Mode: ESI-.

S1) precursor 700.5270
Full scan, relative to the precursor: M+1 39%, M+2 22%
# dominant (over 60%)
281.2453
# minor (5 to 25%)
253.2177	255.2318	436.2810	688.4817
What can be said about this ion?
The ion is C39H75NO7P-. Retention 2.4 min.
Assigned peaks: 253.2177: C16H29O2- | 255.2318: C16H31O2- | 281.2453: C18H33O2- | 436.2810: C21H43NO6P-

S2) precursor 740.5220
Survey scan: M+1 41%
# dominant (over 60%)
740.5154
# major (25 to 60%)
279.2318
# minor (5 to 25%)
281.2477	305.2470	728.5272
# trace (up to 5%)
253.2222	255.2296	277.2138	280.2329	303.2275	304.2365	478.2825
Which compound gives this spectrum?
The ion is C41H75NO8P-. Retention 2.4 min.
Assigned peaks: 255.2296: C16H31O2- | 277.2138: C18H29O2- | 279.2318: C18H31O2- | 281.2477: C18H33O2- | 305.2470: C20H33O2- | 740.5154: precursor

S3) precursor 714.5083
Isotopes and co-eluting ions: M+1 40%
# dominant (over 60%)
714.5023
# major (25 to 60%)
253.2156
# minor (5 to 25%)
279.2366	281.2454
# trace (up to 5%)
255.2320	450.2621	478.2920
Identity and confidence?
The ion is C39H73NO8P-. Retention 2.5 min.
Assigned peaks: 253.2156: C16H29O2- | 255.2320: C16H31O2- | 281.2454: C18H33O2- | 450.2621: C21H41NO7P- | 478.2920: C23H45NO7P- | 714.5023: precursor

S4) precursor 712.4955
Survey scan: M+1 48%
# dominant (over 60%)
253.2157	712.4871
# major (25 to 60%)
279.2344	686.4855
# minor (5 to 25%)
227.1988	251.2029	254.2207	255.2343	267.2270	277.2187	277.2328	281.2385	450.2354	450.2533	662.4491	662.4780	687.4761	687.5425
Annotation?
[M-H]- of PE 16:1_18:2, C39H72NO8P (rule-based lipid annotation). Double-bond positions are not determined. Retention 2.5 min.
Assigned peaks: 227.1988: C14H27O2- | 251.2029: C16H27O2- | 253.2157: C16H29O2- | 255.2343: C16H31O2- | 277.2187: C18H29O2- | 279.2344: C18H31O2- | 662.4491: C38H65NO6P- (loss of CH6O2) | 662.4780: C35H69NO8P- (loss of C4H2) | 712.4871: precursor

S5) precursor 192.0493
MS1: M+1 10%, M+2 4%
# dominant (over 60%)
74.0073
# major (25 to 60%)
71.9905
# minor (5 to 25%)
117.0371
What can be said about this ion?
Ion C10H10NOS-, likely [M-H]- of C10H11NOS; structure open. Retention 2.5 min.
Possible structures for C10H11NOS [M-H]- (probability): 0.20 N-ethanethioyl-2-phenylacetamide, CC(=S)NC(=O)Cc1ccccc1 | 0.10 O=C(Cc1ccccc1)NC=CS (in silico) | 0.70 none of these
Assigned peaks: 71.9905: C2H2NS- (loss of C8H8O) | 74.0073: C2H4NS- (loss of C8H6O)

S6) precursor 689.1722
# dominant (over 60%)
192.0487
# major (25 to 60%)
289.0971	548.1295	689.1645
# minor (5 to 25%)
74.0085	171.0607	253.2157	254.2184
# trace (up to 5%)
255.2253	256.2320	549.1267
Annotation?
The ion is C32H34N4NaO8S2-. This ion alone may not settle the call. Retention 2.6 min.

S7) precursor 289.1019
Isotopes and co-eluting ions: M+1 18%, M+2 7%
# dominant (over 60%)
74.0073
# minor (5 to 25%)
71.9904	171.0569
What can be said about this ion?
Ion C15H17N2O2S-, likely [M-H]- of C15H18N2O2S; structure open. Retention 2.6 min.
Possible structures for C15H18N2O2S [M-H]- (probability): 0.20 CC1(C)CN2C(=O)C(NC(=O)Cc3ccccc3)C2S1 (in silico) | 0.80 none of these
Assigned peaks: 71.9904: C2H2NS- | 74.0073: C2H4NS- | 171.0569: C10H7N2O- (loss of C5H10OS)

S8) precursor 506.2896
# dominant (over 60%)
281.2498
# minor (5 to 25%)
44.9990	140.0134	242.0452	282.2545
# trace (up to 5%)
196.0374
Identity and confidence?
Ion C24H45NO8P-, likely [M-H]- of C24H46NO8P; structure open. Retention 2.8 min.
Possible structures for C24H46NO8P [M-H]- (probability): 0.15 CCCCCCCCC=CCCCCCCCC(=O)OCC(COP(=O)(O)OCCN)OC=O (in silico) | 0.08 CCCCCCCCC=CCCCCCCCC(=O)OC(COC=O)COP(=O)(O)OCCN (in silico) | 0.77 none of these
Assigned peaks: 44.9990: CHO2- | 196.0374: C5H11NO5P- | 281.2498: C18H33O2-

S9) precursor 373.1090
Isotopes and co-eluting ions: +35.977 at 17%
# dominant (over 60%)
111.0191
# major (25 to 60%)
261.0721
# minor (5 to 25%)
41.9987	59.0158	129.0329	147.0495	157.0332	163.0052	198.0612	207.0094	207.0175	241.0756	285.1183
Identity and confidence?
Unknown. Retention 2.9 min.

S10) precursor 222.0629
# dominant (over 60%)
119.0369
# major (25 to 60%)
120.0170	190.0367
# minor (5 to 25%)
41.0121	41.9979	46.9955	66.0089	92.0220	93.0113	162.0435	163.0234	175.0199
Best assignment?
The ion is C8H8N5O3-. Retention 3.0 min.
Assigned peaks: 41.9979: CNO- (loss of C7H8N4O2) | 190.0367: C7H4N5O2- (loss of CH4O)

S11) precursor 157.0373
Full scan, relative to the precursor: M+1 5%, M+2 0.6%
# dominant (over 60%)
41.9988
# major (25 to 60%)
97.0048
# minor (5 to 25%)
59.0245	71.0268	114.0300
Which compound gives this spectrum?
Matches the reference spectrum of Allantoin. Formula C4H6N4O3, ion [M-H]-, structure NC(=O)NC1NC(=O)NC1=O. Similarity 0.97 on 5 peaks. Retention 3.0 min.
Assigned peaks: 41.9988: CNO- cyanate | 97.0048: C3HN2O2- (loss of CH4N2O) | 114.0300: C3H4N3O2- (loss of HNCO)

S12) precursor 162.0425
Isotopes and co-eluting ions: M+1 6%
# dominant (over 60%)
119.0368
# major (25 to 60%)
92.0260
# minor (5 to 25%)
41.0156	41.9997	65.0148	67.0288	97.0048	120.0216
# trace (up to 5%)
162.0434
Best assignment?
Tentative: Pterin (C6H5N5O, [M-H]-), N=c1nc(O)c2nccnc2[nH]1, or a close isomer. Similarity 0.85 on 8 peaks. Retention 3.0 min.
Assigned peaks: 65.0148: C3HN2- (loss of C3H3N3O) | 67.0288: C3H3N2- (loss of C3HN3O) | 92.0260: C4H2N3- (loss of C2H2N2O) | 119.0368: C5H3N4- (loss of HNCO) | 162.0434: precursor

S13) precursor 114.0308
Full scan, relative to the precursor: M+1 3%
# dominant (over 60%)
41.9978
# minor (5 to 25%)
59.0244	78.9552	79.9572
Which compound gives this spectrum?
The ion is C3H4N3O2-. Retention 3.0 min.
Possible structures for C3H5N3O2 [M-H]- (probability): 0.16 1-Aminohydantoin, NN1CC(=O)NC1=O | 0.84 none of these
Assigned peaks: 41.9978: CNO- (loss of C2H4N2O)

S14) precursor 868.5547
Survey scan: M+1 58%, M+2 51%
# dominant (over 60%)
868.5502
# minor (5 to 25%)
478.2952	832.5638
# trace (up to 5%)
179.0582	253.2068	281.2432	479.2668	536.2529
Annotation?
Not annotated. Retention 3.1 min.

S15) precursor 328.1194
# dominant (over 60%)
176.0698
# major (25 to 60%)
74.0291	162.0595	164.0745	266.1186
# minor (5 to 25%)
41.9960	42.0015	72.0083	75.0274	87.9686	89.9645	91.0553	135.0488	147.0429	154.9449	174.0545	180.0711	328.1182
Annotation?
Ion C18H18NO5-, likely [M-H]- of C18H19NO5; structure open. Retention 3.1 min.
Possible structures for C18H19NO5 [M-H]- (probability): 0.09 O=C(NC(Cc1ccccc1)C(=O)O)C(O)Cc1ccc(O)cc1 (in silico) | 0.04 O=C(NC(Cc1ccccc1)C(=O)O)C(O)Cc1cccc(O)c1 (in silico) | 0.87 none of these
Assigned peaks: 72.0083: C2H2NO2- | 91.0553: C7H7- | 174.0545: C10H8NO2- (loss of C8H10O3) | 176.0698: C10H10NO2- (loss of C8H8O3) | 266.1186: C17H16NO2- (loss of CH2O3) | 328.1182: precursor

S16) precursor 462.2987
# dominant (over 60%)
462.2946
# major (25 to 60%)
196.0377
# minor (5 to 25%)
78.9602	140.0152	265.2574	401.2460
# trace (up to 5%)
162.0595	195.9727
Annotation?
The ion is C23H45NO6P-. Class: Glycerophospholipids. Retention 3.1 min.
Assigned peaks: 78.9602: O3P- | 196.0377: C5H11NO5P- | 401.2460: C21H38O5P- (loss of C2H7NO) | 462.2946: precursor

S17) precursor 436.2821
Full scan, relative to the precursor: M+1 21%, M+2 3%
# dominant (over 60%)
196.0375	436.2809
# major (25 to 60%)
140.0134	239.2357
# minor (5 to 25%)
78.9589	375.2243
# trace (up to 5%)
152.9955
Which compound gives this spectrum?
The ion is C21H43NO6P-. Class: Glycerophospholipids. Retention 3.1 min.
Assigned peaks: 78.9589: O3P- | 152.9955: C3H6O5P- | 196.0375: C5H11NO5P- | 239.2357: C16H31O- (loss of C5H12NO5P) | 436.2809: precursor

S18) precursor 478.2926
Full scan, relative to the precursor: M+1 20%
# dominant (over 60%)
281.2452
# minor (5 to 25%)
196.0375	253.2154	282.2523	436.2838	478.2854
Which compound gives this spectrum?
Fragments are those of a lysophosphatidylethanolamine. Mass fits LPE 18:1, C23H46NO7P, as [M-H]-. Retention 3.1 min.
Assigned peaks: 196.0375: C5H11NO5P- | 253.2154: C16H29O2- | 281.2452: C18H33O2- (loss of C5H12NO5P) | 436.2838: C21H43NO6P- (loss of C2H2O)

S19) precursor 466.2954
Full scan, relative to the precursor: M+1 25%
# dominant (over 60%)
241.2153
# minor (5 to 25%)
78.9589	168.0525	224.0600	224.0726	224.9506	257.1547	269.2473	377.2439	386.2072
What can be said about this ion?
Ion C22H45NO7P-, likely [M-H]- of C22H46NO7P; structure open. Class: Glycerophospholipids. Retention 3.2 min.
Possible structures for C22H46NO7P [M-H]- (probability): 0.14 CCCCCCCCCCCCCCC(=O)OCC(O)COP(=O)(O)OCCN(C)C (in silico) | 0.04 CC(C)CCCCCCCCCC(C)C(=O)OCC(O)COP(=O)(O)OCCN(C)C | 0.82 none of these
Assigned peaks: 78.9589: O3P- | 241.2153: C15H29O2- | 269.2473: C17H33O2- (loss of C5H12NO5P) | 377.2439: C19H38O5P- (loss of C3H7NO2) | 386.2072: C19H33NO5P- (loss of C3H12O2)

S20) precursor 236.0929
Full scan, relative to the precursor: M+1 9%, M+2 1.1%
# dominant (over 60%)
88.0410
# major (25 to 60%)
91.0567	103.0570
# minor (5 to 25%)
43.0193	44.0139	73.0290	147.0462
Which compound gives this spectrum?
Level 2: N-lactoyl-phenylalanine | C12H15NO4 | [M-H]- | CC(O)C(=O)NC(Cc1ccccc1)C(=O)O. Retention 3.3 min.
Assigned peaks: 43.0193: C2H3O- (loss of C10H11NO3) | 44.0139: CH2NO- (loss of C11H12O3) | 73.0290: C3H5O2- (loss of C9H9NO2) | 88.0410: C3H6NO2- (loss of C9H8O2)

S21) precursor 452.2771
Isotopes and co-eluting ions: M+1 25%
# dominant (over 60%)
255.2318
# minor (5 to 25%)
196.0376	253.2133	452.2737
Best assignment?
Lipid: LPE 16:0 (C21H44NO7P, [M-H]-). Retention 3.3 min.
Assigned peaks: 196.0376: C5H11NO5P- | 255.2318: C16H31O2- (loss of C5H12NO5P)

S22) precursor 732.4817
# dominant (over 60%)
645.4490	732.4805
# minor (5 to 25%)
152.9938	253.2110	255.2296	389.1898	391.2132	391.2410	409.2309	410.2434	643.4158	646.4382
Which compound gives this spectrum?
Ion C38H71NO10P-, likely [M-H]- of C38H72NO10P; structure open. Retention 3.3 min.
Assigned peaks: 152.9938: C3H6O5P- | 255.2296: C16H31O2- | 391.2132: C22H31O6- | 410.2434: C22H37NO4P- | 643.4158: C38H60O6P- (loss of H11NO4) | 645.4490: C35H66O8P- (loss of C3H5NO2) | 646.4382: C34H65NO8P- (loss of C4H6O2) | 732.4805: precursor

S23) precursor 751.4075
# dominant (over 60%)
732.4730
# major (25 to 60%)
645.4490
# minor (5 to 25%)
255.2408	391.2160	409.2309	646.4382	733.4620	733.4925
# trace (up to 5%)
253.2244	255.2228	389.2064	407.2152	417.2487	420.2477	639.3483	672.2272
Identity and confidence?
Unassigned. Retention 3.3 min.

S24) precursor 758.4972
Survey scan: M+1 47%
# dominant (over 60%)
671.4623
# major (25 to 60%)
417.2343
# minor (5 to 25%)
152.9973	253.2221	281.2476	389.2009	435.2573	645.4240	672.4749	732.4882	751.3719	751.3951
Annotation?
The ion is C40H73NO10P-. Class: Glycerophospholipids. Retention 3.3 min.
Assigned peaks: 281.2476: C18H33O2- | 645.4240: C38H62O6P- (loss of C2H11NO4) | 671.4623: C37H68O8P- (loss of C3H5NO2)

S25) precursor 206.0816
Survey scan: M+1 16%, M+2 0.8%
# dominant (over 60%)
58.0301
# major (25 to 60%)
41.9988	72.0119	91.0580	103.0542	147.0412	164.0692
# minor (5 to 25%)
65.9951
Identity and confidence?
Ion C11H12NO3-, likely [M-H]- of C11H13NO3; structure open. Retention 3.4 min.
Possible structures for C11H13NO3 [M-H]- (probability): 0.34 N-acetylphenylalanine, CC(=O)NC(Cc1ccccc1)C(=O)O | 0.66 none of these
Assigned peaks: 41.9988: CNO- (loss of C10H12O2) | 58.0301: C2H4NO- (loss of C9H8O2) | 103.0542: C8H7- (loss of C3H5NO3)

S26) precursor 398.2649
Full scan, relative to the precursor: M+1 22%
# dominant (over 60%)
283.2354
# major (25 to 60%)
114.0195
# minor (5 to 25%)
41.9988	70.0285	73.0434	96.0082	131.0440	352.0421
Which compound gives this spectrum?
The ion is C20H36N3O5-. Retention 3.4 min.
Assigned peaks: 41.9988: CNO- | 70.0285: C3H4NO- | 96.0082: C4H2NO2- | 114.0195: C4H4NO3- | 283.2354: C16H31N2O2- (loss of C4H5NO3)

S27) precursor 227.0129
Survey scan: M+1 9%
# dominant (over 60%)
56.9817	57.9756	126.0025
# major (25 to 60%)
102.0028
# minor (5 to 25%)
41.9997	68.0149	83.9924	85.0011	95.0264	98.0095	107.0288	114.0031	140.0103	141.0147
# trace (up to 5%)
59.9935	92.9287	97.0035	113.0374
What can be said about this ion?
Ion C8H7N2O4S-, likely [M-H]- of C8H8N2O4S; structure open. Retention 3.4 min.
Assigned peaks: 41.9997: CNO- (loss of C7H7NO3S) | 56.9817: C2HS- (loss of C6H6N2O4) | 57.9756: CNS- (loss of C7H7NO4) | 68.0149: C3H2NO- (loss of C5H5NO3S) | 83.9924: C3H2NS- (loss of C5H5NO4) | 97.0035: C3HN2O2- (loss of C5H6O2S) | 102.0028: C3H4NOS- (loss of C5H3NO3) | 126.0025: C5H4NOS- (loss of C3H3NO3)

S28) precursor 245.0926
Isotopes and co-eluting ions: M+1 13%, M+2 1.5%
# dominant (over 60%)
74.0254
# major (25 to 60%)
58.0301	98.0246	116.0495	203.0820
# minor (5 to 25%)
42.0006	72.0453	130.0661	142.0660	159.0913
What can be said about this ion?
Neutral formula C13H14N2O3 ([M-H]-); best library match N-Acetyltryptophan, SMILES CC(=O)NC(Cc1c[nH]c2ccccc12)C(=O)O. Retention 3.5 min.
Assigned peaks: 58.0301: C2H4NO- (loss of C11H9NO2) | 72.0453: C3H6NO- (loss of C10H7NO2) | 74.0254: C2H4NO2- glycinate | 98.0246: C4H4NO2- (loss of C9H9NO) | 116.0495: C8H6N- from *c1c[nH]c2ccccc12 | 130.0661: C9H8N- from *Cc1c[nH]c2ccccc12 | 142.0660: C10H8N- (loss of C3H5NO3) | 159.0913: C10H11N2- (loss of C3H2O3) | 203.0820: C11H11N2O2- (loss of C2H2O)

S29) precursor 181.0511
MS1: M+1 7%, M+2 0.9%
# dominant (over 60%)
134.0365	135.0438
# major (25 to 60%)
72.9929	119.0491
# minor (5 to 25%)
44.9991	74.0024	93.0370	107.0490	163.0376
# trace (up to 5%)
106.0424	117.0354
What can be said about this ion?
Neutral formula C9H10O4 ([M-H]-); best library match Hydroxyphenyllactic acid, SMILES O=C(O)C(O)Cc1ccc(O)cc1. A positional isomer or stereoisomer could give the same spectrum. Retention 3.7 min.
Assigned peaks: 72.9929: C2HO3- (loss of C7H8O) | 107.0490: C7H7O- from *Cc1ccc(O)cc1 | 117.0354: C8H5O- (loss of CH2O2 + H2O) | 119.0491: C8H7O- (loss of CH2O3) | 135.0438: C8H7O2- (loss of CH2O2)

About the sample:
Species: Homo sapiens
Instrument: ABI Sciex 6600 TripleTOF
Preparation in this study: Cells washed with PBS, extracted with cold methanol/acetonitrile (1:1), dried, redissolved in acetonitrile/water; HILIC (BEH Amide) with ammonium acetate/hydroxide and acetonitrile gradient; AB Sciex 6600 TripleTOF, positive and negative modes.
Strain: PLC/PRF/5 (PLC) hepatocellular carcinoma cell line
Genotype: circLARP2 knockout
Material: Cultured cells
Run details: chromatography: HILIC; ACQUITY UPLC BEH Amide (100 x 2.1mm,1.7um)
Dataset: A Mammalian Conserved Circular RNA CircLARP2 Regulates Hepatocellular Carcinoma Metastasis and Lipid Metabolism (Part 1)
